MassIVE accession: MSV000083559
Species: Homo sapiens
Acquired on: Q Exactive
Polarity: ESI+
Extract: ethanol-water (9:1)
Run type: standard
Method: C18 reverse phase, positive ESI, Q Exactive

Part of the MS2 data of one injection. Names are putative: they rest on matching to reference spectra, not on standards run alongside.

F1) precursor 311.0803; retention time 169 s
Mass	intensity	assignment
311.0804	1000	C12H15N4O4S+ precursor
156.0771	706	C6H10N3O2+
156.0114	647	C6H6NO2S+
89.0598	526
73.0288	464
108.0445	279	C6H6NO+
133.0859	255
245.1034	176	C12H13N4O2+
92.0495	126	C6H6N+
218.0233	89	C6H8N3O4S+
239.1496	52
283.1754	46
155.0688	46
238.0858	42
110.0598	31	C6H8NO+
177.1120	30
87.0442	29
68.0499	27
109.0481	26
84.9597	22
96.9629	20
Annotation?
Formula C12H14N4O4S, ion [M+H]+. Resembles Sulfadimethoxine (Nc1ccc(S(=O)(=O)Nc2cc(OC)nc(OC)n2)cc1) but not peak for peak; possibly an isomer. The spectrum does not separate it from Sulfadoxine (COc1ncnc(NS(=O)(=O)c2ccc(N)cc2)c1OC). (Benzenoids / Benzene and substituted derivatives)

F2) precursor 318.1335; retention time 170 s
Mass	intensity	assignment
290.1019	1000	C15H16NO5+
272.0915	475	C15H14NO4+
291.1052	188
318.1335	155	C17H20NO5+ precursor
273.0948	83
228.1020	80	C14H14NO2+
200.1071	55	C13H14NO+
163.0992	35
244.0973	21
Identity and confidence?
C17H20NO5+; most likely C17H19NO5 as [M+H]+. No structure assigned. Estimated probability 0.88.

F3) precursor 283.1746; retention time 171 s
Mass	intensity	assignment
89.0598	1000	C4H9O2+ from *CCOCCO
133.0859	425	C6H13O3+ from *CCOCCOCCO
239.1488	206	C10H23O6+
73.0288	111
177.1124	82	C8H17O4+ from *CCOCCOCCOCCO
283.1743	66	C12H27O7+ precursor
87.0440	62	C4H7O2+
90.0631	29
What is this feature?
Neutral formula C12H26O7 ([M+H]+); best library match Hexaethylene glycol, SMILES OCCOCCOCCOCCOCCOCCO. Compound class: Organic oxygen compounds / Organooxygen compounds.
